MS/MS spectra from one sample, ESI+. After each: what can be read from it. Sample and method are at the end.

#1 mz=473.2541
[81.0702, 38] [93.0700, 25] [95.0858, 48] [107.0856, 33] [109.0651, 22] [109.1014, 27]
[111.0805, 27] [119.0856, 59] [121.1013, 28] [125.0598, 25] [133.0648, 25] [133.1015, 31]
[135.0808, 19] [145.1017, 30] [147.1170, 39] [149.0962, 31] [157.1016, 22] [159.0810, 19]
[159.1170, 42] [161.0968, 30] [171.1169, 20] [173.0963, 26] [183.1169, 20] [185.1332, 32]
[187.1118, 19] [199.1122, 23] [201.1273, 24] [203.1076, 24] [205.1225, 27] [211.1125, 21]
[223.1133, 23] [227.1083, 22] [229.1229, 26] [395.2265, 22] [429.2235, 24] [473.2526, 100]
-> Composition C27H37O7+; not identified further. Estimated probability 0.95. Observed at 9.8 min.
Peak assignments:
- 473.2526: C27H37O7+ (precursor)
- 229.1229: C15H17O2+
- 211.1125: C15H15O+
- 205.1225: C13H17O2+
- 203.1076: C13H15O2+
- 201.1273: C14H17O+
- 199.1122: C14H15O+
- 187.1118: C13H15O+
- 185.1332: C14H17+
- 183.1169: C14H15+
- 173.0963: C12H13O+
- 171.1169: C13H15+
- 161.0968: C11H13O+
- 159.1170: C12H15+
- 159.0810: C11H11O+
- 157.1016: C12H13+
- 149.0962: C10H13O+
- 147.1170: C11H15+
- 145.1017: C11H13+
- 135.0808: C9H11O+
- 133.1015: C10H13+
- 133.0648: C9H9O+
- 125.0598: C7H9O2+
- 121.1013: C9H13+
- 119.0856: C9H11+
- 111.0805: C7H11O+
- 109.1014: C8H13+
- 109.0651: C7H9O+
- 107.0856: C8H11+
- 95.0858: C7H11+
- 93.0700: C7H9+
- 81.0702: C6H9+

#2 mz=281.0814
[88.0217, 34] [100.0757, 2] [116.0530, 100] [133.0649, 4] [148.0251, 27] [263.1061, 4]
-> Ion C10H21N2OS3+, likely [M+H]+ of C10H20N2OS3; structure open. Estimated probability 0.96. Observed at 9.9 min.
Peak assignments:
- 148.0251: C5H10NS2+
- 133.0649: C9H9O+
- 116.0530: C5H10NS+
- 88.0217: C3H6NS+
Structure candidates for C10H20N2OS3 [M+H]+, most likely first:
- S-(diethylcarbamothioylsulfanyl) N,N-diethylcarbamothioate, CCN(CC)C(=O)SSC(=S)N(CC)CC, p=27%
- not listed, p=73%

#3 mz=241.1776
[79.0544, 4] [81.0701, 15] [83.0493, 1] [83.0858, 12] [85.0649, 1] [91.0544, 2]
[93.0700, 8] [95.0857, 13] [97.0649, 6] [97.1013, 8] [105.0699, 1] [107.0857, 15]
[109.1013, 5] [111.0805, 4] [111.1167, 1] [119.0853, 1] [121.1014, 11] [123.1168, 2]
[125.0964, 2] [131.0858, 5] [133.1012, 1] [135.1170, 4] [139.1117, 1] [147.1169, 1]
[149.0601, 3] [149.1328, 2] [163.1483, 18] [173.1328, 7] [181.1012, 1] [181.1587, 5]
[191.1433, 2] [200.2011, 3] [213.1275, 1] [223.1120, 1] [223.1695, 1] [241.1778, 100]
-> Ion C12H26NaO3+, likely [M+Na]+ of C12H26O3; structure open. Class: Organooxygen compounds. Another ion of the same compound would help confirm this. Estimated probability 0.92. Observed at 9.9 min.
Peak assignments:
- 241.1778: C12H26NaO3+ (precursor)
- 181.1587: C12H21O+ loss of H5NaO2
- 163.1483: C12H19+ loss of H7NaO3
- 149.1328: C11H17+ loss of CH9NaO3
- 139.1117: C9H15O+
- 135.1170: C10H15+
- 125.0964: C8H13O+
- 123.1168: C9H15+
- 121.1014: C9H13+
- 111.1167: C8H15+
- 111.0805: C7H11O+
- 109.1013: C8H13+
- 107.0857: C8H11+
- 97.1013: C7H13+
- 97.0649: C6H9O+
- 95.0857: C7H11+
- 93.0700: C7H9+
- 85.0649: C5H9O+
- 83.0858: C6H11+
- 83.0493: C5H7O+
- 81.0701: C6H9+
- 79.0544: C6H7+

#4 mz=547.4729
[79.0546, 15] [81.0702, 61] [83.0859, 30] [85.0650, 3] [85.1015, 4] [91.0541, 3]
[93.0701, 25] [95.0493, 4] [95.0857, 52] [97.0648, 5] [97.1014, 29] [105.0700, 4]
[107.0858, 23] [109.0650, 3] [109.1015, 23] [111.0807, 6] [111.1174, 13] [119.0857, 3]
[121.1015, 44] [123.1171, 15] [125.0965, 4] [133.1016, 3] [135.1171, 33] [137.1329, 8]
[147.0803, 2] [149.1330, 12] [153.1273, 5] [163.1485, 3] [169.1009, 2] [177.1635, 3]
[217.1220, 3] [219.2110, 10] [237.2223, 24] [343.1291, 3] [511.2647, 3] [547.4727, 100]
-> Composition C35H63O4+; not identified further. Estimated probability 0.99. Observed at 10.1 min.
Peak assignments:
- 547.4727: C35H63O4+ (precursor)
- 237.2223: C16H29O+
- 219.2110: C16H27+
- 217.1220: C14H17O2+
- 177.1635: C13H21+
- 163.1485: C12H19+
- 153.1273: C10H17O+
- 149.1330: C11H17+
- 137.1329: C10H17+
- 135.1171: C10H15+
- 133.1016: C10H13+
- 125.0965: C8H13O+
- 123.1171: C9H15+
- 121.1015: C9H13+
- 119.0857: C9H11+
- 111.1174: C8H15+
- 111.0807: C7H11O+
- 109.1015: C8H13+
- 109.0650: C7H9O+
- 107.0858: C8H11+
- 105.0700: C8H9+
- 97.1014: C7H13+
- 97.0648: C6H9O+
- 95.0857: C7H11+
- 95.0493: C6H7O+
- 93.0701: C7H9+
- 91.0541: C7H7+
- 85.1015: C6H13+
- 85.0650: C5H9O+
- 83.0859: C6H11+
- 81.0702: C6H9+
- 79.0546: C6H7+

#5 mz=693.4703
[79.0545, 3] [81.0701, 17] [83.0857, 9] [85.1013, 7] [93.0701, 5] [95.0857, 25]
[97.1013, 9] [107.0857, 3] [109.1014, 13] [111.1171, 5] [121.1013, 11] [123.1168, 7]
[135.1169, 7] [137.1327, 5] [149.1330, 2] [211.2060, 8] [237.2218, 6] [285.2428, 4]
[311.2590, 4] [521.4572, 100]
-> Ion C36H70O10P+, likely [M+H]+ of C36H69O10P; structure open. Estimated probability 1.00. Observed at 10.4 min.
Peak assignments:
- 521.4572: C33H61O4+
- 311.2590: C19H35O3+
- 237.2218: C16H29O+
- 211.2060: C14H27O+
- 137.1327: C10H17+
- 135.1169: C10H15+
- 123.1168: C9H15+
- 121.1013: C9H13+
- 111.1171: C8H15+
- 109.1014: C8H13+
- 97.1013: C7H13+
- 95.0857: C7H11+
- 93.0701: C7H9+
- 85.1013: C6H13+
- 83.0857: C6H11+
- 81.0701: C6H9+

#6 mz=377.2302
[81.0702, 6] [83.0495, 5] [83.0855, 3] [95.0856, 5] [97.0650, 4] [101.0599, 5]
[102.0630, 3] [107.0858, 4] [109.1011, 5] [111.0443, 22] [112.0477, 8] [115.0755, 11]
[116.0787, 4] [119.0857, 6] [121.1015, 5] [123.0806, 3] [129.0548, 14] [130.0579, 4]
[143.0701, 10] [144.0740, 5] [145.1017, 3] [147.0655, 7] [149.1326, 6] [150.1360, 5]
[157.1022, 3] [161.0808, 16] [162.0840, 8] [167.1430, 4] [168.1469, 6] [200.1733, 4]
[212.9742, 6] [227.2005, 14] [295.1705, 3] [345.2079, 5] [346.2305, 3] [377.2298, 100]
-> Ion C20H34NaO5+, likely [M+Na]+ of C20H34O5; structure open. Estimated probability 0.92. Observed at 10.6 min.
Peak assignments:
- 377.2298: C20H34NaO5+ (precursor)
- 227.2005: C14H27O2+
- 167.1430: C11H19O+
- 161.0808: C7H13O4+
- 157.1022: C12H13+
- 149.1326: C11H17+
- 147.0655: C6H11O4+
- 145.1017: C11H13+
- 143.0701: C7H11O3+
- 129.0548: C6H9O3+
- 123.0806: C8H11O+
- 121.1015: C9H13+
- 119.0857: C9H11+
- 115.0755: C6H11O2+
- 111.0443: C6H7O2+
- 109.1011: C8H13+
- 107.0858: C8H11+
- 101.0599: C5H9O2+
- 97.0650: C6H9O+
- 95.0856: C7H11+
- 83.0855: C6H11+
- 83.0495: C5H7O+
- 81.0702: C6H9+

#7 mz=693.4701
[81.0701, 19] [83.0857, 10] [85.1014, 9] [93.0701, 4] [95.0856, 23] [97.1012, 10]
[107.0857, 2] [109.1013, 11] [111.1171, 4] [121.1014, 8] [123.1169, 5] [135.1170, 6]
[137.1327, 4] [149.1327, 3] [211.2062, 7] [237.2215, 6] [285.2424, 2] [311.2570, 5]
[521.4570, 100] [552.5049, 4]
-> Ion C36H70O10P+, likely [M+H]+ of C36H69O10P; structure open. Estimated probability 1.00. Observed at 10.9 min.
Peak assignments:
- 521.4570: C33H61O4+
- 237.2215: C16H29O+
- 211.2062: C14H27O+
- 135.1170: C10H15+
- 123.1169: C9H15+
- 121.1014: C9H13+
- 111.1171: C8H15+
- 109.1013: C8H13+
- 97.1012: C7H13+
- 95.0856: C7H11+
- 93.0701: C7H9+
- 85.1014: C6H13+
- 83.0857: C6H11+
- 81.0701: C6H9+

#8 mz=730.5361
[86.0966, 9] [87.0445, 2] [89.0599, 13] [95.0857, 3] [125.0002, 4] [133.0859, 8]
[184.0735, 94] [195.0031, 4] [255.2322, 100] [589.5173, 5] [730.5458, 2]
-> Lipid: PC 32:2 (C40H76NO8P, [M+H]+). Observed at 11.0 min.
Peak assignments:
- 730.5458: C40H77NO8P+ (precursor)
- 255.2322: C16H31O2+
- 184.0735: C5H15NO4P+
- 125.0002: C2H6O4P+
- 86.0966: C5H12N+

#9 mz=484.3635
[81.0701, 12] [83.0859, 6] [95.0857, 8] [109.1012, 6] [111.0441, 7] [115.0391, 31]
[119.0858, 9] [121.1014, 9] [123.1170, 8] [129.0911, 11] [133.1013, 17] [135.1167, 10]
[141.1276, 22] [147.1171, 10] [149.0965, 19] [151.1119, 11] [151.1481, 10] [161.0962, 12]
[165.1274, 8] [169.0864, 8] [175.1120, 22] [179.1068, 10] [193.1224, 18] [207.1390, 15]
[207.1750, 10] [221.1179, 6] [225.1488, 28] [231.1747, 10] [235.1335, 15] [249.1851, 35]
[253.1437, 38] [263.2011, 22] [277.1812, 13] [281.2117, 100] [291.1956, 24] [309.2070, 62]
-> Ion C27H50NO6+, likely [M+NH4]+ of C27H46O6; structure open. Estimated probability 0.96. Observed at 11.3 min.
Peak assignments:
- 309.2070: C18H29O4+
- 281.2117: C17H29O3+
- 263.2011: C17H27O2+
- 253.1437: C14H21O4+
- 249.1851: C16H25O2+
- 235.1335: C14H19O3+
- 231.1747: C16H23O+
- 225.1488: C13H21O3+
- 221.1179: C13H17O3+
- 207.1750: C14H23O+
- 207.1390: C13H19O2+
- 193.1224: C12H17O2+
- 179.1068: C11H15O2+
- 175.1120: C12H15O+
- 169.0864: C9H13O3+
- 165.1274: C11H17O+
- 161.0962: C11H13O+
- 151.1481: C11H19+
- 151.1119: C10H15O+
- 149.0965: C10H13O+
- 147.1171: C11H15+
- 141.1276: C9H17O+
- 135.1167: C10H15+
- 133.1013: C10H13+
- 129.0911: C7H13O2+
- 123.1170: C9H15+
- 121.1014: C9H13+
- 119.0858: C9H11+
- 115.0391: C5H7O3+
- 111.0441: C6H7O2+
- 109.1012: C8H13+
- 95.0857: C7H11+
- 83.0859: C6H11+
- 81.0701: C6H9+

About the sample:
Source given for the study: environmental samples
Mass spectrometer: Q Exactive
Study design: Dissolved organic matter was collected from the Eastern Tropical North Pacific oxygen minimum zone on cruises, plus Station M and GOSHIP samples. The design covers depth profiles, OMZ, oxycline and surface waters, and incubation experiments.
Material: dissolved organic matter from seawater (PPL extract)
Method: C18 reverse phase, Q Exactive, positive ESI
Extract: solid phase extraction (PPL), methanol
Data set: Lab ETNP 2017 and 2018
Keywords: DOM, marine metabolomes
